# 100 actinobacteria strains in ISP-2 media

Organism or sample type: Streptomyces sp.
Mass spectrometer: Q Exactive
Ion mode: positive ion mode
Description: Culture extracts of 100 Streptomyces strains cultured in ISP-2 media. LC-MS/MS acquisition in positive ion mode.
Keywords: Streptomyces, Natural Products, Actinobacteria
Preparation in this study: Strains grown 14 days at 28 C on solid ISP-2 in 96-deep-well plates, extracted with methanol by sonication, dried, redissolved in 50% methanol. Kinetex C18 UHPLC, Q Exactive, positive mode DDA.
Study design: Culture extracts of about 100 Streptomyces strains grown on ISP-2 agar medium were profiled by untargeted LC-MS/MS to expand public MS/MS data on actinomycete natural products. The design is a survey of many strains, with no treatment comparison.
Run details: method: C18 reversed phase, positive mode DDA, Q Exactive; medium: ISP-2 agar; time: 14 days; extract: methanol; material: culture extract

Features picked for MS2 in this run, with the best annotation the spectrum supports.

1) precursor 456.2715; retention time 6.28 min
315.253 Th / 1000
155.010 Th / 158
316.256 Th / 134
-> The ion is C20H43NO8P+. Class: Glycerophospholipids. (p = 1.00).
Peak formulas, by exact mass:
  m/z 155.010 C3H8O5P+
  m/z 315.253 C18H35O4+

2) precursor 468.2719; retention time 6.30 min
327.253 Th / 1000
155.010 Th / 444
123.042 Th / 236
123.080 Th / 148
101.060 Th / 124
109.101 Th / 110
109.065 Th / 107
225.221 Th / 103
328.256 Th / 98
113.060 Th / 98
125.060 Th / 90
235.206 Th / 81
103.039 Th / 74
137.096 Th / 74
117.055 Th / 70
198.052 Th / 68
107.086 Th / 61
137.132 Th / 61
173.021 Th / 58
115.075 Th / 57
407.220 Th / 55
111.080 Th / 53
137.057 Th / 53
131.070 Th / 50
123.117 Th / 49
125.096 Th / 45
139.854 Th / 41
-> The ion is C21H43NO8P+. (p = 0.99).
Peak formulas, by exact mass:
  m/z 101.060 C5H9O2+
  m/z 103.039 C4H7O3+
  m/z 107.086 C8H11+
  m/z 109.065 C7H9O+
  m/z 109.101 C8H13+
  m/z 111.080 C7H11O+
  m/z 113.060 C6H9O2+
  m/z 115.075 C6H11O2+
  m/z 117.055 C5H9O3+
  m/z 123.117 C9H15+
  m/z 125.060 C7H9O2+
  m/z 125.096 C8H13O+
  m/z 131.070 C6H11O3+
  m/z 137.096 C9H13O+
  m/z 137.132 C10H17+
  m/z 155.010 C3H8O5P+
  m/z 173.021 C3H10O6P+
  m/z 198.052 C5H13NO5P+
  m/z 225.221 C15H29O+
  m/z 235.206 C16H27O+
  m/z 327.253 C19H35O4+
  m/z 407.220 C19H36O7P+

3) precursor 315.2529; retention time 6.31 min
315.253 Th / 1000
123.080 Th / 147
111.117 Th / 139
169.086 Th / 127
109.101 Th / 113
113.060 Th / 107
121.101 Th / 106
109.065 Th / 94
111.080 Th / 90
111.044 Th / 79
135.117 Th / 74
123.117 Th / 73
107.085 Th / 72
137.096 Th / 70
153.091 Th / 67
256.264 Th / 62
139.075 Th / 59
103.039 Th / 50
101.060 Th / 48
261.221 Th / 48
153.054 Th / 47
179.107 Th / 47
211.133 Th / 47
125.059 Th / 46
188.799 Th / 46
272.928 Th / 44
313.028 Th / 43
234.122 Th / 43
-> The ion is C18H35O4+. (p = 0.97).
Peak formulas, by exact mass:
  m/z 101.060 C5H9O2+
  m/z 103.039 C4H7O3+
  m/z 107.085 C8H11+
  m/z 109.065 C7H9O+
  m/z 109.101 C8H13+
  m/z 111.044 C6H7O2+
  m/z 111.080 C7H11O+
  m/z 111.117 C8H15+
  m/z 113.060 C6H9O2+
  m/z 121.101 C9H13+
  m/z 123.117 C9H15+
  m/z 125.059 C7H9O2+
  m/z 135.117 C10H15+
  m/z 137.096 C9H13O+
  m/z 139.075 C8H11O2+
  m/z 153.091 C9H13O2+
  m/z 169.086 C9H13O3+
  m/z 261.221 C18H29O+
  m/z 315.253 C18H35O4+ (precursor)

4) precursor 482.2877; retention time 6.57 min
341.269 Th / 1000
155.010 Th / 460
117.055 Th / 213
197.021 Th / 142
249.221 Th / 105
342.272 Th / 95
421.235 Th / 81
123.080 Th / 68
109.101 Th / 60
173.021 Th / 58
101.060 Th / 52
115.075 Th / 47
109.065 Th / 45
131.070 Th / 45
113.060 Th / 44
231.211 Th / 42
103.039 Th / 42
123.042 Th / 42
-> The ion is C22H45NO8P+. Class: Glycerophospholipids. (p = 0.99).
Peak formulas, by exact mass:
  m/z 101.060 C5H9O2+
  m/z 103.039 C4H7O3+
  m/z 109.065 C7H9O+
  m/z 109.101 C8H13+
  m/z 113.060 C6H9O2+
  m/z 115.075 C6H11O2+
  m/z 117.055 C5H9O3+
  m/z 131.070 C6H11O3+
  m/z 155.010 C3H8O5P+
  m/z 173.021 C3H10O6P+
  m/z 197.021 C5H10O6P+
  m/z 231.211 C17H27+
  m/z 249.221 C17H29O+
  m/z 341.269 C20H37O4+
  m/z 421.235 C20H38O7P+

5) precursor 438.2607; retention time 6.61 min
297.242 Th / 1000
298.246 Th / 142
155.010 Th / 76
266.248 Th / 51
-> Lipid: LPE 15:1 (C20H40NO7P, [M+H]+).
Peak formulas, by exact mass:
  m/z 155.010 C3H8O5P+
  m/z 266.248 C17H32NO+
  m/z 297.242 C18H33O3+

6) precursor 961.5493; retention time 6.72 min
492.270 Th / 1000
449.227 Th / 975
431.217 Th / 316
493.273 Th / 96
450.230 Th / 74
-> The ion is C42H88N2NaO16P2+. Another ion of the same compound would help confirm this. (p = 0.92)

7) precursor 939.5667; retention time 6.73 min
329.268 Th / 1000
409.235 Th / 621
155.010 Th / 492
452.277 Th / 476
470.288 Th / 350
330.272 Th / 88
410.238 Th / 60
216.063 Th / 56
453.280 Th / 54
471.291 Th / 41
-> The ion is C42H89N2O16P2+. (p = 0.94).
Peak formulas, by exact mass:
  m/z 155.010 C3H8O5P+
  m/z 216.063 C5H15NO6P+
  m/z 329.268 C19H37O4+
  m/z 452.277 C21H43NO7P+

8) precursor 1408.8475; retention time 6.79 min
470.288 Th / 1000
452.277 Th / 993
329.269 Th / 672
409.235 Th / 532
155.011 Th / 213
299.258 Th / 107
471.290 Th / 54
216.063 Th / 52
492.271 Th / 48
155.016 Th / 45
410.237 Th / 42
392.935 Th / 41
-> Unknown.

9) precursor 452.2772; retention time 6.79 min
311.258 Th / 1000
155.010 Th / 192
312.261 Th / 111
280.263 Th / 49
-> Lipid: LPE 16:1 (C21H42NO7P, [M+H]+). May be an in-source fragment of 7.
Peak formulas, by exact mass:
  m/z 155.010 C3H8O5P+
  m/z 280.263 C18H34NO+
  m/z 311.258 C19H35O3+

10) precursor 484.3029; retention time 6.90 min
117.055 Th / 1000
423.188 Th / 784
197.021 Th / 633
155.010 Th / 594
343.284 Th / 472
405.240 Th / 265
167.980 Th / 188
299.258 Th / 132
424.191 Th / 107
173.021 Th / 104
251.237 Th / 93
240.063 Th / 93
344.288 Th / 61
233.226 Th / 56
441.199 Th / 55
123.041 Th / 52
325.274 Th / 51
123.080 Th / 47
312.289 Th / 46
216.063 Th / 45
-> The ion is C22H47NO8P+. (p = 0.99).
Peak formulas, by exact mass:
  m/z 117.055 C5H9O3+
  m/z 155.010 C3H8O5P+
  m/z 173.021 C3H10O6P+
  m/z 197.021 C5H10O6P+
  m/z 216.063 C5H15NO6P+
  m/z 233.226 C17H29+
  m/z 240.063 C7H15NO6P+
  m/z 251.237 C17H31O+
  m/z 299.258 C18H35O3+
  m/z 312.289 C19H38NO2+
  m/z 325.274 C20H37O3+
  m/z 343.284 C20H39O4+
  m/z 405.240 C20H38O6P+

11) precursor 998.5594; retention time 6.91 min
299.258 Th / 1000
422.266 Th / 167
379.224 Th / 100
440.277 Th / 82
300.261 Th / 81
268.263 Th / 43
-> No annotation.

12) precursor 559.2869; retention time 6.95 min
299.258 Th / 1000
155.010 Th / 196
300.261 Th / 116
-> The ion is C24H48O12P+. (p = 0.99).
Peak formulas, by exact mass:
  m/z 155.010 C3H8O5P+
  m/z 299.258 C18H35O3+

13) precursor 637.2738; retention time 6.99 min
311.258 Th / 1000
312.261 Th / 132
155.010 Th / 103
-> No confident match or formula.

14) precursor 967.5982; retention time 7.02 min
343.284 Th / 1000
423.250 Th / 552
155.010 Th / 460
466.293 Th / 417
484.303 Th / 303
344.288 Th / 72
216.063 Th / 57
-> The ion is C44H93N2O16P2+. Class: Glycerophospholipids. Another ion of the same compound would help confirm this. (p = 0.92).
Peak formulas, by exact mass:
  m/z 155.010 C3H8O5P+
  m/z 216.063 C5H15NO6P+
  m/z 343.284 C20H39O4+

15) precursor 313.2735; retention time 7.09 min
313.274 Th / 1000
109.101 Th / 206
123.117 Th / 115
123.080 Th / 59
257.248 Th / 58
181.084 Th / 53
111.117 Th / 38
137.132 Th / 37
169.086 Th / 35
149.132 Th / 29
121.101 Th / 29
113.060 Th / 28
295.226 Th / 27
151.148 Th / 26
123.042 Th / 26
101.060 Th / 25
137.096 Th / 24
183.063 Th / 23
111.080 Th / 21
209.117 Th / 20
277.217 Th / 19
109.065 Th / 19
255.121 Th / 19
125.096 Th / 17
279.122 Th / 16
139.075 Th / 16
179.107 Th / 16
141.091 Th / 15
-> The ion is C19H37O3+. (p = 0.92).
Peak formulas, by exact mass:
  m/z 101.060 C5H9O2+
  m/z 109.065 C7H9O+
  m/z 109.101 C8H13+
  m/z 111.080 C7H11O+
  m/z 111.117 C8H15+
  m/z 113.060 C6H9O2+
  m/z 121.101 C9H13+
  m/z 123.117 C9H15+
  m/z 125.096 C8H13O+
  m/z 137.096 C9H13O+
  m/z 137.132 C10H17+
  m/z 139.075 C8H11O2+
  m/z 141.091 C8H13O2+
  m/z 149.132 C11H17+
  m/z 151.148 C11H19+
  m/z 257.248 C16H33O2+
  m/z 313.274 C19H37O3+ (precursor)

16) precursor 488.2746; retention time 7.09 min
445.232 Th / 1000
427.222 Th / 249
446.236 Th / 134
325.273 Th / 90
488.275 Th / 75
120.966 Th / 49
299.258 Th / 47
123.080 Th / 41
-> Likely formula C22H44NO7P ([M+Na]+, ion C22H44NNaO7P+). (p = 0.97).
Peak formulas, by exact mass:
  m/z 299.258 C18H35O3+
  m/z 325.273 C20H37O3+
  m/z 427.222 C20H37NaO6P+
  m/z 445.232 C20H39NaO7P+
  m/z 488.275 C22H44NNaO7P+ (precursor)

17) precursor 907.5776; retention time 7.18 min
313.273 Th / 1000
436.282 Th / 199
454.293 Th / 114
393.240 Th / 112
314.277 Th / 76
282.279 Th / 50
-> The ion is C42H89N2O14P2+. (p = 0.99).
Peak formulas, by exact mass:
  m/z 282.279 C18H36NO+
  m/z 313.273 C19H37O3+
  m/z 436.282 C21H43NO6P+
  m/z 454.293 C21H45NO7P+

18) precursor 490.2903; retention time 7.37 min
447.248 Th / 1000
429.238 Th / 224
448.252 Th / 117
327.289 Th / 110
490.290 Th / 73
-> The ion is C22H46NNaO7P+. (p = 0.99).
Peak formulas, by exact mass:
  m/z 327.289 C20H39O3+
  m/z 429.238 C20H39NaO6P+
  m/z 447.248 C20H41NaO7P+
  m/z 490.290 C22H46NNaO7P+ (precursor)

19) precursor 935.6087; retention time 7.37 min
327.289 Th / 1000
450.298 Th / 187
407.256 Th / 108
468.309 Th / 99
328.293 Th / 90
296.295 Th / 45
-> The ion is C44H93N2O14P2+. (p = 0.96).
Peak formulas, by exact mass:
  m/z 296.295 C19H38NO+
  m/z 327.289 C20H39O3+

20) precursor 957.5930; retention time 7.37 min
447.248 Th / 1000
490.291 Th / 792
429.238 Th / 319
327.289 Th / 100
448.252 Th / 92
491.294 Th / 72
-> The ion is C44H92N2NaO14P2+. Another ion of the same compound would help confirm this. (p = 0.94)

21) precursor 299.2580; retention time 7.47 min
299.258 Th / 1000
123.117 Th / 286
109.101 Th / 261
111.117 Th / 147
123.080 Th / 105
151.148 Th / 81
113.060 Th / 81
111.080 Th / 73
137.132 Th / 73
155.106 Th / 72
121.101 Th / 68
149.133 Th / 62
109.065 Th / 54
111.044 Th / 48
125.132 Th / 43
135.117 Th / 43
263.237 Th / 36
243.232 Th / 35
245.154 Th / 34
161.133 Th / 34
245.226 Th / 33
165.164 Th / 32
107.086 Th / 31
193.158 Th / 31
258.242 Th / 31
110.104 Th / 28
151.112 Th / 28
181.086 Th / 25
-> The ion is C18H35O3+. (p = 0.98).
Peak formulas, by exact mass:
  m/z 107.086 C8H11+
  m/z 109.065 C7H9O+
  m/z 109.101 C8H13+
  m/z 111.044 C6H7O2+
  m/z 111.080 C7H11O+
  m/z 111.117 C8H15+
  m/z 113.060 C6H9O2+
  m/z 121.101 C9H13+
  m/z 123.117 C9H15+
  m/z 125.132 C9H17+
  m/z 135.117 C10H15+
  m/z 137.132 C10H17+
  m/z 149.133 C11H17+
  m/z 151.112 C10H15O+
  m/z 151.148 C11H19+
  m/z 155.106 C9H15O2+
  m/z 161.133 C12H17+
  m/z 165.164 C12H21+
  m/z 243.232 C15H31O2+
  m/z 245.226 C18H29+
  m/z 263.237 C18H31O+
  m/z 299.258 C18H35O3+ (precursor)

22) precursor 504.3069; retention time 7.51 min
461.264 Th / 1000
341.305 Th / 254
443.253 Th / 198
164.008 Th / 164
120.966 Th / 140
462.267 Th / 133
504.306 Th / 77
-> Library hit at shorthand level: LPE 18:0 | C23H48NO7P | [M+Na]+.
Peak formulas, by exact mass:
  m/z 164.008 C2H8NNaO4P+
  m/z 341.305 C21H41O3+
  m/z 443.253 C21H41NaO6P+
  m/z 461.264 C21H43NaO7P+
  m/z 504.306 C23H48NNaO7P+ (precursor)
